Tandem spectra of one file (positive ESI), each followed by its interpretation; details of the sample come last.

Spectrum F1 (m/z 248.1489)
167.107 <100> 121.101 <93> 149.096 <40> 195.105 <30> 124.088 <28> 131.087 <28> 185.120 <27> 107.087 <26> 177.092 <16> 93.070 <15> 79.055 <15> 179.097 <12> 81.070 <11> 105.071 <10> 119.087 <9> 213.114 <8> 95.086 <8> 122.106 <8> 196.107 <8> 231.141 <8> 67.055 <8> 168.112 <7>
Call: C11H22NO5+; most likely C11H18O5 as [M+NH4]+. No structure assigned. RT = 3.1 min

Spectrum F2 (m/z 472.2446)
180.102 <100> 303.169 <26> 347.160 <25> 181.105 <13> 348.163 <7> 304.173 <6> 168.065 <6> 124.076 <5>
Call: No annotation. RT = 3.3 min

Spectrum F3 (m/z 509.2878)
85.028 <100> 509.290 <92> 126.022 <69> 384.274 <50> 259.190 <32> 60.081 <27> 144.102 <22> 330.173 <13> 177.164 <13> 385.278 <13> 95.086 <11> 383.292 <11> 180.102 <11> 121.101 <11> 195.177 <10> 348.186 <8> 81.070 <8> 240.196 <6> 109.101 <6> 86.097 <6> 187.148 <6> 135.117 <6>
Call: Fragment formulas: 126.022 C2H8NO3S+, 85.028 C4H5O2+. C23H45N2O8S+; most likely C23H44N2O8S as [M+H]+. No structure assigned. Class: Fatty Acyls. RT = 3.3 min.
Candidates for C23H44N2O8S [M+H]+, with the chance of each: C[N+](C)(C)CC(CC(=O)[O-])OC(=O)CCCCCCCCCCCCC(=O)NCCS(=O)(=O)O (in silico): 0.22 | something else: 0.78

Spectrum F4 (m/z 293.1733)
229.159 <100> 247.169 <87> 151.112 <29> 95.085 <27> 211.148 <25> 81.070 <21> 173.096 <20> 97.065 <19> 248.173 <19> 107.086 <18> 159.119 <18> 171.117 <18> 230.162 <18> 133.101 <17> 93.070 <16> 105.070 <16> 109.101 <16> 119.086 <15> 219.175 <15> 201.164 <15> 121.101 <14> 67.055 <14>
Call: Unknown. RT = 3.4 min

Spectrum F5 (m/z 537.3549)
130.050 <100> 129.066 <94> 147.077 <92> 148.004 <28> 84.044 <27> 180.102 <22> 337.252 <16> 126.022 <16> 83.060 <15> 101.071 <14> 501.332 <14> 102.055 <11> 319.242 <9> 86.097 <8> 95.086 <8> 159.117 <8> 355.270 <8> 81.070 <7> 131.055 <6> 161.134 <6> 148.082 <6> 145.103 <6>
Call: Peaks explained: 147.077 C5H11N2O3+, 130.050 C5H8NO3+, 129.066 C5H9N2O2+. C29H48N2O7, seen as [M+H]+. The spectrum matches Gln-CA, C1(C(C)CCC(=O)NC(CCC(N)=O)C(=O)O)CCC2C3C(O)CC4CC(O)CCC4(C)C3CC(O)C12C (MSI level 2). Ambiguous: Gln-aMCA (CC(CCC(=O)NC(CCC(N)=O)C(=O)O)C1CCC2C3C(O)C(O)C4CC(O)CCC4(C)C3CCC12C) fits too. RT = 3.4 min

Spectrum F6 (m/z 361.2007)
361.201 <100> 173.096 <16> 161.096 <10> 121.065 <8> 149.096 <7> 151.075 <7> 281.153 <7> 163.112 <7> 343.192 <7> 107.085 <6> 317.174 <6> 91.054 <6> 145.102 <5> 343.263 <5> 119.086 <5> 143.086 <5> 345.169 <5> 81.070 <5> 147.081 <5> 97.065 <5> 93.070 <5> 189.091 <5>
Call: Main product ions: 173.096 C12H13O+, 161.096 C11H13O+, 121.065 C8H9O+. Composition C21H29O5+; not identified further. RT = 3.5 min

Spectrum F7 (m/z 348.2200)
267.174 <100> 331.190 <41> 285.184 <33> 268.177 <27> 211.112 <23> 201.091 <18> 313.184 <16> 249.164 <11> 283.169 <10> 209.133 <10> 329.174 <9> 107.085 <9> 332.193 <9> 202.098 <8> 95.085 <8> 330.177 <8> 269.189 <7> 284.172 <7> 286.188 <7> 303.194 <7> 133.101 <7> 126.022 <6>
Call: Fragments: 331.190 C20H27O4+, 285.184 C19H25O2+, 267.174 C19H23O+, 201.091 C13H13O2+. C20H30NO4+; most likely C20H26O4 as [M+NH4]+. No structure assigned. RT = 3.5 min.
Candidates for C20H26O4 [M+NH4]+, with the chance of each: 15-Hydroxy-7-oxodehydroabietic acid, CC(C)(O)c1ccc2c(c1)C(=O)CC1C(C)(C(=O)O)CCCC21C: 0.12 | C=C1C(=O)C23CCC4C(C)(C(=O)O)CCCC4(C)C2=CCC1(O)C3: 0.05 | C=C1C(=O)C23CCC4C5(C)CCCC4(OC5=O)C2(C)CCC1(O)C3: 0.04 | something else: 0.79

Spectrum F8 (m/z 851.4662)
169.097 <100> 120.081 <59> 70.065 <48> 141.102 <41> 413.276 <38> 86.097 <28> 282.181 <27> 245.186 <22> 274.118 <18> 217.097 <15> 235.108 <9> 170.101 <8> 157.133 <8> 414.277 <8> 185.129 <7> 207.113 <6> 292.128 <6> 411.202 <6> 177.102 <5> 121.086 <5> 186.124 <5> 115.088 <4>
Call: Composition C43H63N8O10+; not identified further. RT = 3.5 min

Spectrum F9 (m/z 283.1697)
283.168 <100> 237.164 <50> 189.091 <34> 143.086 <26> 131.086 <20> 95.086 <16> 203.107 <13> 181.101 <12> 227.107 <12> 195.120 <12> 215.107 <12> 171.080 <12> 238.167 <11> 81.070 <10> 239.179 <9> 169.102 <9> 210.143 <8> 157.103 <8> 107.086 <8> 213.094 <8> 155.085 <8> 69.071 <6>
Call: Assigned ions: 237.164 C18H21+, 189.091 C12H13O2+, 143.086 C11H11+. Composition C19H23O2+; not identified further. RT = 3.5 min

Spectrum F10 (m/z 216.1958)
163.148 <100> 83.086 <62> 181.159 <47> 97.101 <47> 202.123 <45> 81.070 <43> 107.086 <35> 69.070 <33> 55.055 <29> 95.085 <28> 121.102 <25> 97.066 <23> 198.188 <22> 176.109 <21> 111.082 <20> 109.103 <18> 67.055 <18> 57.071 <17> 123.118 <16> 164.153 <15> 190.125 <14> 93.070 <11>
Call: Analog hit: 12-Hydroxy lauric acid | O=C(O)CCCCCCCCCCCO | [M+H]+ | delta -0.9840 | +HN -O. So [M+H]+ of C12H25NO2. Reads as O replaced by NH (such as acid to amide). Treat the relationship as a lead only. RT = 3.5 min

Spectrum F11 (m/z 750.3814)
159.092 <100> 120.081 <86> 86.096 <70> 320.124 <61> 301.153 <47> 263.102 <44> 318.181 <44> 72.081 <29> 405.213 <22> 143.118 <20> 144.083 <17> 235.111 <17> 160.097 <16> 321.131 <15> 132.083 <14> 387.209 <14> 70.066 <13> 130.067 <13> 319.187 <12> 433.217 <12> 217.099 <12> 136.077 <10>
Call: C38H52N7O9+; most likely C38H51N7O9 as [M+H]+. No structure assigned. Class: Polypeptides. RT = 3.6 min

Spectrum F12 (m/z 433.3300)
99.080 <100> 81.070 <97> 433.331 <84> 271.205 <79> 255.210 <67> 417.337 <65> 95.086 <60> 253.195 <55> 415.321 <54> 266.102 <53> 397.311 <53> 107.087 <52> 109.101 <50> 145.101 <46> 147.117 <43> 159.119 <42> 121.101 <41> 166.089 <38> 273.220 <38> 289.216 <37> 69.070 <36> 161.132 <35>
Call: Composition C27H45O4+; not identified further. RT = 3.6 min

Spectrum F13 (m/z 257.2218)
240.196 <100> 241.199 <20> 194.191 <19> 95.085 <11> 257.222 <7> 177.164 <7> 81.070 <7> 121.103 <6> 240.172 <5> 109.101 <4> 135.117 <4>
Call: C14H29N2O2+; most likely C14H28N2O2 as [M+H]+. No structure assigned. Class: Fatty Acyls. RT = 3.6 min.
Candidates, with the chance of each: tetradecanediamide, NC(=O)CCCCCCCCCCCCC(N)=O as [M+H]+: 0.44 | 13-cyanotridecanoic acid, N#CCCCCCCCCCCCCC(=O)O as [M+NH4]+: 0.07 | something else: 0.49

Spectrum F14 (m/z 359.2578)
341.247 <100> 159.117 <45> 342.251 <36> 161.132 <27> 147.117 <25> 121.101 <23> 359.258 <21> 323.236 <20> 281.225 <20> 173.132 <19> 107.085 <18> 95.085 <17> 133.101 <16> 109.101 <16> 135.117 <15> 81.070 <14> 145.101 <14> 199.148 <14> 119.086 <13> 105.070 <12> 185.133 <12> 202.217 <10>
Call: Composition C23H35O3+; not identified further. Class: Steroids and steroid derivatives. RT = 3.6 min.
Candidates, with the chance of each: CC12CCC(O)CC1=CCC1C2CCC2(C)C(C3COC(=O)C3)CCC12 as [M+H]+: 0.20 | Norhyocholic acid, CC(CC(=O)O)C1CCC2C3C(O)C(O)C4CC(O)CCC4(C)C3CCC12C as [M+H-2H2O]+: 0.07 | CC(CC(=O)O)C1CCC2C3CC(O)C4CC(=O)CCC4(C)C3CCC12C as [M+H-H2O]+: 0.04 | CC12CCC(O)CC1=CCC1C2CCC2(C)C(C3CCC(=O)O3)CCC12 as [M+H]+: 0.04 | something else: 0.65

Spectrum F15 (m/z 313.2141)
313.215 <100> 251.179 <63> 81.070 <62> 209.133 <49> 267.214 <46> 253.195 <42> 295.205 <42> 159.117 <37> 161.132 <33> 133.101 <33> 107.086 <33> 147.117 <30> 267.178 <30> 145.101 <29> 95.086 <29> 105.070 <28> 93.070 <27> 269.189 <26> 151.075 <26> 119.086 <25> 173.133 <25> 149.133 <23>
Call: Main product ions: 251.179 C19H23+, 81.070 C6H9+. Composition C21H29O2+; not identified further. RT = 3.6 min

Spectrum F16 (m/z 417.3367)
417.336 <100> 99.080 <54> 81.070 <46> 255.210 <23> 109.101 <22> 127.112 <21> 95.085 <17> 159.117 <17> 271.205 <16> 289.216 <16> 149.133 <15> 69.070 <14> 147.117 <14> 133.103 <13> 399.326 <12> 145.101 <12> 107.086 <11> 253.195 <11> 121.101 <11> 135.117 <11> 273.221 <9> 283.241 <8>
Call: Fragment formulas: 255.210 C19H27+, 159.117 C12H15+, 127.112 C8H15O+, 109.101 C8H13+, 95.085 C7H11+, 81.070 C6H9+. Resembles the [M+H]+ spectrum of 24-oxocholesterol (LMST01010133) (CC(C)C(=O)CCC(C)C1CCC2C3CC=C4CC(O)CCC4(C)C3CCC12C, m/z 401.3414); the precursor differs by +O. Ion C27H45O3+, neutral C27H44O3. The formula is firmer than the structure. RT = 3.7 min

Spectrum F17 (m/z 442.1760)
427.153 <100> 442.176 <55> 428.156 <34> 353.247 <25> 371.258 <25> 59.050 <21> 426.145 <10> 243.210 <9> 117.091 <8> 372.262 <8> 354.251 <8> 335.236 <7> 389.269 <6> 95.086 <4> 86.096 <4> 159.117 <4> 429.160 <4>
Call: No confident match or formula. RT = 3.7 min

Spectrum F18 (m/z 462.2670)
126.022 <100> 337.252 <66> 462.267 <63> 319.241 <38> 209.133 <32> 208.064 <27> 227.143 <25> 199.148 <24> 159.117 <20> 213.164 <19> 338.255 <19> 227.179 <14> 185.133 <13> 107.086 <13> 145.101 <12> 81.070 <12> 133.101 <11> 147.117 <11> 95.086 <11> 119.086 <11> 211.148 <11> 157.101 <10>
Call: Level 3: related to the [M+H-2H2O]+ ion of Taurodeoxycholic acid, CC(CCC(=O)NCCS(=O)(=O)O)C1CCC2C3CCC4CC(O)CCC4(C)C3CC(O)C12C, with -H2 (-2.0157 Da). Ion formula C26H40NO4S+. The scaffold is a hypothesis. RT = 3.7 min

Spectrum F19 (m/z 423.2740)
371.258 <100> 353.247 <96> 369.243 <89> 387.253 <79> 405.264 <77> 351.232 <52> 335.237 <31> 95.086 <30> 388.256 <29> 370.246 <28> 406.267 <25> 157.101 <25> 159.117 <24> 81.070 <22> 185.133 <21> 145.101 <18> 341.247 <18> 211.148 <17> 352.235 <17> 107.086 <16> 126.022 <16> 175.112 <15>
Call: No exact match. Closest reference: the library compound, CC(CCC(=O)OCCCO)C1CCC2C3C(=O)C(O)C4CC(O)CCC4(C)C3CCC12C ([M+H]+ 465.3211), shifted by -42.0470 (-C3H6). That gives C24H38O6 ([M+H]+). The scaffold is a hypothesis. RT = 3.7 min

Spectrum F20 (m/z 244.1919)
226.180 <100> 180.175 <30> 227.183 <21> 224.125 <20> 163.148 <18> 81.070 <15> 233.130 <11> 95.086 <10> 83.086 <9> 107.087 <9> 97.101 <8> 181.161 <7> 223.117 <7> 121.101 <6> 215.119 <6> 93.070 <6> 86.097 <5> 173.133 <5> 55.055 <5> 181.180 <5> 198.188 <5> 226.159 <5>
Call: C13H26NO3+; most likely C13H25NO3 as [M+H]+. No structure assigned. RT = 3.8 min.
Candidates for C13H25NO3 [M+H]+, with the chance of each: 12-formamidododecanoic acid, O=CNCCCCCCCCCCCC(=O)O: 0.11 | something else: 0.89

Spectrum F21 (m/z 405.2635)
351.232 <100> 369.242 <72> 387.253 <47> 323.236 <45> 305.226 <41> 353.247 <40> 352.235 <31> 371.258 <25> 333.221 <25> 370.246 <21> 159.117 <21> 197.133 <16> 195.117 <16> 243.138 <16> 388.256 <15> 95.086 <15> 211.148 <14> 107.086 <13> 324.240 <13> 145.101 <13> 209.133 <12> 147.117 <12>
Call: Tentative: 3a-7,12-diketo-cholanic-acid (C24H36O5, [M+H]+), CC(CCC(=O)O)C1CCC2C3C(=O)CC4CC(O)CCC4(C)C3CC(=O)C12C, or a close isomer. RT = 3.8 min

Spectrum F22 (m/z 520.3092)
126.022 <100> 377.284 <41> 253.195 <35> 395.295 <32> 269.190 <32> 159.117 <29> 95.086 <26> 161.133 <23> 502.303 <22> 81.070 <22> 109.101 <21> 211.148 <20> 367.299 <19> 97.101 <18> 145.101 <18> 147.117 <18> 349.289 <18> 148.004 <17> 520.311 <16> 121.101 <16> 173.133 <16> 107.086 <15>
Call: Main product ions: 395.295 C27H39O2+, 377.284 C27H37O+, 253.195 C19H25+, 126.022 C2H8NO3S+. Formula only (level 4): ion C29H46NO5S+; adduct uncertain. RT = 3.9 min

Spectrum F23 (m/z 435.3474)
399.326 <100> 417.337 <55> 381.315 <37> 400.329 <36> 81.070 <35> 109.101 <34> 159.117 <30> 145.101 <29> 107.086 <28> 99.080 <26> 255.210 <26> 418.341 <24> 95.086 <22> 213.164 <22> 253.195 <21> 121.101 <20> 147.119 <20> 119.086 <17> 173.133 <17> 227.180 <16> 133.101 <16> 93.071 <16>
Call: Assigned ions: 417.337 C27H45O3+, 399.326 C27H43O2+, 381.315 C27H41O+. Composition C27H47O4+; not identified further. Class: Steroids and steroid derivatives. RT = 3.9 min

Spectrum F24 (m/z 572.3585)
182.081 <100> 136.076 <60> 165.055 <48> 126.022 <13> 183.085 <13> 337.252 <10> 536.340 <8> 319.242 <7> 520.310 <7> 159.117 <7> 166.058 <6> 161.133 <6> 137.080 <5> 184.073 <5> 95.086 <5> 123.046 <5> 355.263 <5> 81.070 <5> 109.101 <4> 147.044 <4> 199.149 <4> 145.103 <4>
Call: C33H50NO7+; most likely C33H49NO7 as [M+H]+. No structure assigned. RT = 3.9 min

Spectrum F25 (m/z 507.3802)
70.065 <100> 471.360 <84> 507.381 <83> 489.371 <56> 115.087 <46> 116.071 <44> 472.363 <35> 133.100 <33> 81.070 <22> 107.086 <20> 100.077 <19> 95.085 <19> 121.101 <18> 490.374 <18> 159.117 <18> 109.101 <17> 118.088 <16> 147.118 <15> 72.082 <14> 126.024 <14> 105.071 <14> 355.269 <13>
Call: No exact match. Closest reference: Lys-HDCA, CC(CCC(=O)NC(CCCCN)C(=O)O)C1CCC2C3CC(O)C4CC(O)CCC4(C)C3CCC12C ([M+H]+ 521.3949), shifted by -14.0157 (-CH2). Ion C29H51N2O5+, neutral C29H50N2O5. The link is tentative. RT = 4.0 min

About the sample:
Source: Mus musculus
Acquired on: Q Exactive
Sample metadata: material: feces; genotype: Ldlr knockout; medium: high-fat diet; treatment: intermittent hypoxia and hypercapnia; health: obstructive sleep apnea model; time: age 11 weeks; method: RPLC positive mode Q Exactive
Dataset: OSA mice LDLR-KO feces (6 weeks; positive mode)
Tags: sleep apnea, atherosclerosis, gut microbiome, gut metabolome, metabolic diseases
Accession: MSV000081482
